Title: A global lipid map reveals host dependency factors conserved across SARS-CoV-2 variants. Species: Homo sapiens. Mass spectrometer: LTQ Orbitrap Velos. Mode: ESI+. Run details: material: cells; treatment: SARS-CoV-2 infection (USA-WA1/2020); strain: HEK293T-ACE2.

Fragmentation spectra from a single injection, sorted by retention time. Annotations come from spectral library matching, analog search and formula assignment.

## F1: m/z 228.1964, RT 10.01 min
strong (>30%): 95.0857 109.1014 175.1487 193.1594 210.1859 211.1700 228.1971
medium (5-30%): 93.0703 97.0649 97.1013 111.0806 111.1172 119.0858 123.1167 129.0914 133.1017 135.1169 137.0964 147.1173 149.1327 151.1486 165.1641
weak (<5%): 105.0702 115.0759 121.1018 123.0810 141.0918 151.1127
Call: Composition C13H26NO2+; not identified further. Likely class: Fatty Acyls. Confidence 1.00.
Annotated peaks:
  228.1971 precursor
  211.1700 C13H23O2+ (loss of NH3)
  210.1859 C13H24NO+ (loss of H2O)
  193.1594 C13H21O+ (loss of H2O + NH3)
  175.1487 C13H19+ (loss of 2 H2O + NH3)
  165.1641 C12H21+ (loss of CH5NO2)
  151.1486 C11H19+ (loss of C2H7NO2)
  151.1127 C10H15O+ (loss of C3H11NO)
  149.1327 C11H17+ (loss of C2H9NO2)
  147.1173 C11H15+ (loss of C2H11NO2)
  135.1169 C10H15+ (loss of C3H11NO2)
  133.1017 C10H13+ (loss of C3H13NO2)
  129.0914 C7H13O2+ (loss of C6H13N)
  123.1167 C9H15+
  119.0858 C9H11+
  111.1172 C8H15+
  111.0806 C7H11O+
  109.1014 C8H13+
  97.1013 C7H13+
  97.0649 C6H9O+
  95.0857 C7H11+
  93.0703 C7H9+

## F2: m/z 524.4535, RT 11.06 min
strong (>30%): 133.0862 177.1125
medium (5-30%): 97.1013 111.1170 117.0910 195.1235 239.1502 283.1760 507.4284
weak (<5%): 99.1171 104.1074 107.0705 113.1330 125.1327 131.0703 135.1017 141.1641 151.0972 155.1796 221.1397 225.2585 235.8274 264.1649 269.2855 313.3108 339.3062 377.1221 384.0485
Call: Likely formula C28H58O7 ([M+NH4]+, ion C28H62NO7+). Likely class: Organooxygen compounds. Confidence 0.98.
Annotated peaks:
  507.4284 C28H59O7+ (loss of NH3)
  283.1760 C12H27O7+
  239.1502 C10H23O6+
  195.1235 C8H19O5+
  117.0910 C6H13O2+
  111.1170 C8H15+
  97.1013 C7H13+
Ranked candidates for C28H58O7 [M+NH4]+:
  CCCCCCCCCCCCCCCCOCCOCCOCCOCCOCCOCCO: 47%
  other: 53%

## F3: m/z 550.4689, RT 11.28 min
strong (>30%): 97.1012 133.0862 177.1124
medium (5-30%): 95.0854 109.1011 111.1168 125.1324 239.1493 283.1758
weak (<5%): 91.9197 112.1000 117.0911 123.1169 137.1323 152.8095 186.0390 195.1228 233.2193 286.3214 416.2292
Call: Likely formula C30H60O7 ([M+NH4]+, ion C30H64NO7+). Confidence 0.98.
Annotated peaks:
  283.1758 C12H27O7+
  239.1493 C10H23O6+
  125.1324 C9H17+
  123.1169 C9H15+
  111.1168 C8H15+
  109.1011 C8H13+
  97.1012 C7H13+
  95.0854 C7H11+
Ranked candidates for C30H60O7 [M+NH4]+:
  CCCCCCCCC=CCCCCCCCCOCCOCCOCCOCCOCCOCCO: 48%
  other: 52%

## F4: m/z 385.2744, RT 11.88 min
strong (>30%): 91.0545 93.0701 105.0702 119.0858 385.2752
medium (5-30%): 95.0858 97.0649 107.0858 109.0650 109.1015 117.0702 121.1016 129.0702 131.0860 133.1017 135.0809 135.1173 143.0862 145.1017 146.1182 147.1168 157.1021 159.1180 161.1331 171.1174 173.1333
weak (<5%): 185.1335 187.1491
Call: Composition C25H37O3+; not identified further. Confidence 1.00.
Annotated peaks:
  385.2752 precursor
  187.1491 C14H19+
  185.1335 C14H17+
  173.1333 C13H17+
  171.1174 C13H15+
  161.1331 C12H17+
  159.1180 C12H15+
  157.1021 C12H13+
  147.1168 C11H15+
  145.1017 C11H13+
  143.0862 C11H11+
  135.1173 C10H15+
  135.0809 C9H11O+
  133.1017 C10H13+
  131.0860 C10H11+
  129.0702 C10H9+
  121.1016 C9H13+
  119.0858 C9H11+
  117.0702 C9H9+
  109.1015 C8H13+
  109.0650 C7H9O+
  107.0858 C8H11+
  105.0702 C8H9+
  97.0649 C6H9O+
  95.0858 C7H11+
  93.0701 C7H9+
  91.0545 C7H7+

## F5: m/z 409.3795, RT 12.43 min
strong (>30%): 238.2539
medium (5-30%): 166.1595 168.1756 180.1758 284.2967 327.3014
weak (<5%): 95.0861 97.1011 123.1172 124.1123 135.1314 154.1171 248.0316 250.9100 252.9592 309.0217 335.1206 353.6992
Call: Best ion formula, uncertain: C25H49N2O2+. Confidence 0.87.
Annotated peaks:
  327.3014 C19H39N2O2+ (loss of C6H10)
  238.2539 C16H32N+
  180.1758 C12H22N+
  168.1756 C11H22N+
  166.1595 C11H20N+
  95.0861 C7H11+

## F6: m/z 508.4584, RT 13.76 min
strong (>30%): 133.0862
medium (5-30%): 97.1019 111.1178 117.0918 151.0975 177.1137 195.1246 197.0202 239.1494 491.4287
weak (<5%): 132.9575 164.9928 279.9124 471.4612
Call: Likely formula C28H58O6 ([M+NH4]+, ion C28H62NO6+). Confidence 0.98.
Annotated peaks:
  239.1494 C10H23O6+
  151.0975 C6H15O4+
  117.0918 C6H13O2+
  111.1178 C8H15+
  97.1019 C7H13+
Ranked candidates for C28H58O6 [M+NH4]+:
  2-[2-[2-[2-(2-octadecoxyethoxy)ethoxy]ethoxy]ethoxy]ethanol, CCCCCCCCCCCCCCCCCCOCCOCCOCCOCCOCCO: 50%
  CCCCCCCCCCCCCCCCCCC(O)COCCOCCOCCOCCO: 3%
  other: 47%

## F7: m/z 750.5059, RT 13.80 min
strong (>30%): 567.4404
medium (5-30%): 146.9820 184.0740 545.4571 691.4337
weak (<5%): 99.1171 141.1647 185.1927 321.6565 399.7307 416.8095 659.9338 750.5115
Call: Likely formula C40H74NO8P ([M+Na]+, ion C40H74NNaO8P+). Confidence 0.97.
Annotated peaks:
  750.5115 precursor
  691.4337 C37H65NaO8P+ (loss of C3H9N)
  146.9820 C2H5NaO4P+

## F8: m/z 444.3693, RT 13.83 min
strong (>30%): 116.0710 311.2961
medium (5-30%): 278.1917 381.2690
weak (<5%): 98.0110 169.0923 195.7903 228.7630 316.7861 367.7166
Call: Likely formula C25H49NO5 ([M+H]+, ion C25H50NO5+). Confidence 0.96.
Annotated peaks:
  311.2961 C20H39O2+
  116.0710 C5H10NO2+

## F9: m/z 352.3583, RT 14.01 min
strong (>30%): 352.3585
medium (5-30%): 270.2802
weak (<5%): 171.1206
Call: Composition C23H46NO+; not identified further. Confidence 0.99.
Annotated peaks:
  352.3585 precursor
  270.2802 C17H36NO+ (loss of C6H10)

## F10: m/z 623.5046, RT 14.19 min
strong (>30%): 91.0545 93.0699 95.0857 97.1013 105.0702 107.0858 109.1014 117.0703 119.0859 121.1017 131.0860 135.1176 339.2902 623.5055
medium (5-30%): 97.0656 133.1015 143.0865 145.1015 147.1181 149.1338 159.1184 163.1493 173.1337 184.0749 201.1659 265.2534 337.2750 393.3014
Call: Likely formula C41H68O5 ([M+H-H2O]+, ion C41H67O4+). Confidence 0.95.
Annotated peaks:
  623.5055 precursor
  393.3014 C24H41O4+
  339.2902 C21H39O3+
  337.2750 C21H37O3+
  265.2534 C18H33O+
  173.1337 C13H17+
  163.1493 C12H19+
  149.1338 C11H17+
  147.1181 C11H15+
  145.1015 C11H13+
  143.0865 C11H11+
  135.1176 C10H15+
  133.1015 C10H13+
  131.0860 C10H11+
  121.1017 C9H13+
  119.0859 C9H11+
  117.0703 C9H9+
  109.1014 C8H13+
  107.0858 C8H11+
  105.0702 C8H9+
  97.1013 C7H13+
  97.0656 C6H9O+
  95.0857 C7H11+
  93.0699 C7H9+
  91.0545 C7H7+

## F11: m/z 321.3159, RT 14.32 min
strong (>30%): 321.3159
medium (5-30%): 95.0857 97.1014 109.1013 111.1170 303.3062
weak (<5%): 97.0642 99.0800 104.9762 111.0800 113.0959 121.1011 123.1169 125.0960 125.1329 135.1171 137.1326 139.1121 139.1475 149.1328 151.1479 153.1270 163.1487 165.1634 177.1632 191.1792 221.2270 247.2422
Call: Composition C22H41O+; not identified further. Confidence 1.00.
Annotated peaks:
  321.3159 precursor
  303.3062 C22H39+ (loss of H2O)
  247.2422 C18H31+ (loss of C4H10O)
  221.2270 C16H29+
  191.1792 C14H23+
  165.1634 C12H21+
  163.1487 C12H19+
  153.1270 C10H17O+
  151.1479 C11H19+
  149.1328 C11H17+
  139.1121 C9H15O+
  137.1326 C10H17+
  135.1171 C10H15+
  125.1329 C9H17+
  125.0960 C8H13O+
  123.1169 C9H15+
  121.1011 C9H13+
  113.0959 C7H13O+
  111.1170 C8H15+
  111.0800 C7H11O+
  109.1013 C8H13+
  99.0800 C6H11O+
  97.1014 C7H13+
  97.0642 C6H9O+
  95.0857 C7H11+

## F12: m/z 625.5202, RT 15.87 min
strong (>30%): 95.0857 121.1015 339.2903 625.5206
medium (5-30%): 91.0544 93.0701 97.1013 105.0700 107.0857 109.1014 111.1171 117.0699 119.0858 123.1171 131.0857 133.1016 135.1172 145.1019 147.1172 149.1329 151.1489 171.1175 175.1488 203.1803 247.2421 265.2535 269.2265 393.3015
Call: Composition C41H69O4+; not identified further. Likely class: Glycerolipids. Confidence 0.98.
Annotated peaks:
  625.5206 precursor
  393.3015 C24H41O4+
  339.2903 C21H39O3+
  269.2265 C20H29+
  265.2535 C18H33O+
  247.2421 C18H31+
  203.1803 C15H23+
  175.1488 C13H19+
  171.1175 C13H15+
  151.1489 C11H19+
  149.1329 C11H17+
  147.1172 C11H15+
  145.1019 C11H13+
  135.1172 C10H15+
  133.1016 C10H13+
  131.0857 C10H11+
  123.1171 C9H15+
  121.1015 C9H13+
  119.0858 C9H11+
  117.0699 C9H9+
  111.1171 C8H15+
  109.1014 C8H13+
  107.0857 C8H11+
  105.0700 C8H9+
  97.1013 C7H13+
  95.0857 C7H11+
  93.0701 C7H9+
  91.0544 C7H7+

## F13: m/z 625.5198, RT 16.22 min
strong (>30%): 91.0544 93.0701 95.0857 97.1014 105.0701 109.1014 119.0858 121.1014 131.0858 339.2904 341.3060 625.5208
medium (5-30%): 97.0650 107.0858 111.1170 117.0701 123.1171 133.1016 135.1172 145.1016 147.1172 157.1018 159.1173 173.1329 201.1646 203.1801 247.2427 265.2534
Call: Composition C41H69O4+; not identified further. Likely class: Glycerolipids. Confidence 0.95.
Annotated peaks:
  625.5208 precursor
  341.3060 C21H41O3+
  339.2904 C21H39O3+
  265.2534 C18H33O+
  247.2427 C18H31+
  203.1801 C15H23+
  201.1646 C15H21+
  173.1329 C13H17+
  159.1173 C12H15+
  157.1018 C12H13+
  147.1172 C11H15+
  145.1016 C11H13+
  135.1172 C10H15+
  133.1016 C10H13+
  131.0858 C10H11+
  123.1171 C9H15+
  121.1014 C9H13+
  119.0858 C9H11+
  117.0701 C9H9+
  111.1170 C8H15+
  109.1014 C8H13+
  107.0858 C8H11+
  105.0701 C8H9+
  97.1014 C7H13+
  97.0650 C6H9O+
  95.0857 C7H11+
  93.0701 C7H9+
  91.0544 C7H7+

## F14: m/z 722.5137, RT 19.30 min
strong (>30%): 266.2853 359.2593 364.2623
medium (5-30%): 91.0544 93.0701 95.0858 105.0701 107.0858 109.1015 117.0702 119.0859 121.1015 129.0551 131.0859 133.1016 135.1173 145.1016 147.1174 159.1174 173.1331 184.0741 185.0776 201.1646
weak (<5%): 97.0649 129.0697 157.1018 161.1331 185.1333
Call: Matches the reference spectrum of PE O-36:6: C41H72NO7P, ion [M+H]+.
Annotated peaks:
  364.2623 C18H39NO4P+
  359.2593 C23H35O3+
  266.2853 C18H36N+
  201.1646 C15H21+
  185.1333 C14H17+
  184.0741 C5H15NO4P+
  173.1331 C13H17+
  161.1331 C12H17+
  159.1174 C12H15+
  157.1018 C12H13+
  147.1174 C11H15+
  145.1016 C11H13+
  135.1173 C10H15+
  133.1016 C10H13+
  131.0859 C10H11+
  129.0697 C10H9+
  129.0551 C6H9O3+
  121.1015 C9H13+
  119.0859 C9H11+
  117.0702 C9H9+
  109.1015 C8H13+
  107.0858 C8H11+
  105.0701 C8H9+
  97.0649 C6H9O+
  95.0858 C7H11+
  93.0701 C7H9+
  91.0544 C7H7+

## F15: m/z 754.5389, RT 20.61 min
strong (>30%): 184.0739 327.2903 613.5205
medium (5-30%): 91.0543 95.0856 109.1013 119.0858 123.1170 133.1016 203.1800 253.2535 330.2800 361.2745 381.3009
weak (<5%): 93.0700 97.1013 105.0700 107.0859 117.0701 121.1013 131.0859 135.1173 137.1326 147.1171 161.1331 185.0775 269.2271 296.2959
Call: Composition C42H77NO8P+; not identified further. Likely class: Glycerophospholipids. Confidence 1.00.
Annotated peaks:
  613.5205 C40H69O4+
  381.3009 C23H41O4+
  361.2745 C23H37O3+
  330.2800 C22H36NO+
  327.2903 C20H39O3+
  253.2535 C17H33O+
  203.1800 C15H23+
  184.0739 C5H15NO4P+
  133.1016 C10H13+
  123.1170 C9H15+
  119.0858 C9H11+
  109.1013 C8H13+
  105.0700 C8H9+
  97.1013 C7H13+
  95.0856 C7H11+
  91.0543 C7H7+

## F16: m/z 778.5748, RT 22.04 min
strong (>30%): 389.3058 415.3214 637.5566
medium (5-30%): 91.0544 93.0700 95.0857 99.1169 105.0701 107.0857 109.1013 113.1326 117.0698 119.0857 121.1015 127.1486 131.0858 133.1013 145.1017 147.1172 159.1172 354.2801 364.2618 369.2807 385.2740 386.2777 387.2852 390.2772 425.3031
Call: Likely formula C45H80NO7P ([M+H]+, ion C45H81NO7P+). Likely class: Glycerophospholipids. Confidence 0.97.
Annotated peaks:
  637.5566 C43H73O3+
  425.3031 C21H46O6P+
  415.3214 C27H43O3+
  390.2772 C20H41NO4P+
  389.3058 C25H41O3+
  385.2740 C25H37O3+
  369.2807 C25H37O2+
  364.2618 C18H39NO4P+
  354.2801 C24H36NO+
  159.1172 C12H15+
  147.1172 C11H15+
  145.1017 C11H13+
  133.1013 C10H13+
  131.0858 C10H11+
  127.1486 C9H19+
  121.1015 C9H13+
  119.0857 C9H11+
  117.0698 C9H9+
  113.1326 C8H17+
  109.1013 C8H13+
  107.0857 C8H11+
  105.0701 C8H9+
  99.1169 C7H15+
  95.0857 C7H11+
  93.0700 C7H9+
  91.0544 C7H7+

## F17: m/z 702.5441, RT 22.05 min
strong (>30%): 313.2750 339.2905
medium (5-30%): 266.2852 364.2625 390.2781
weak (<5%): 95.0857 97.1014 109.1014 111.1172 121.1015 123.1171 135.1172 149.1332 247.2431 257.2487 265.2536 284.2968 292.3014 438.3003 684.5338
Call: Composition C39H77NO7P+; not identified further. Confidence 0.99.
Annotated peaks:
  390.2781 C20H41NO4P+
  364.2625 C18H39NO4P+
  339.2905 C21H39O3+
  313.2750 C19H37O3+
  266.2852 C18H36N+

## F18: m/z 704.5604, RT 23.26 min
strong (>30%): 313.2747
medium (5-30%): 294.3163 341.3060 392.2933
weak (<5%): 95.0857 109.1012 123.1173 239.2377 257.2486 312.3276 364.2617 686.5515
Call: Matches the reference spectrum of PE O-34:1: C39H78NO7P, ion [M+H]+.
Annotated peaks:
  392.2933 C20H43NO4P+
  364.2617 C18H39NO4P+
  341.3060 C21H41O3+
  313.2747 C19H37O3+
  312.3276 C20H42NO+
  294.3163 C20H40N+
  257.2486 C16H33O2+
  239.2377 C16H31O+
  123.1173 C9H15+
  109.1012 C8H13+
  95.0857 C7H11+

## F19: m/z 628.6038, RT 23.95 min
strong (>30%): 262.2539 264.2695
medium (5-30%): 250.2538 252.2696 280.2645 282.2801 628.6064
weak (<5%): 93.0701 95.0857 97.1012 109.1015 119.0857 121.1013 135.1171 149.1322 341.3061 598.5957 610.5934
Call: Level 3: Cer 42:3;O2 | C42H79NO3 | [M+H-H2O]+.
Annotated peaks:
  628.6064 precursor
  282.2801 C18H36NO+
  280.2645 C18H34NO+
  264.2695 C18H34N+
  262.2539 C18H32N+
  252.2696 C17H34N+
  250.2538 C17H32N+

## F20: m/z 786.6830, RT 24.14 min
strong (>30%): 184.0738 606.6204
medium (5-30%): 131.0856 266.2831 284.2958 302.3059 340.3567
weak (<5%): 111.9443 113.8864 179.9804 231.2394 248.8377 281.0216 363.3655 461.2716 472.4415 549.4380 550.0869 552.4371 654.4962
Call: HexCer 40:0;O2, C46H91NO8, [M+H]+ (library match). Only the total of carbons and double bonds is known.
Annotated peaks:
  606.6204 C40H80NO2+
  302.3059 C18H40NO2+
  284.2958 C18H38NO+
  184.0738 C9H12O4+•
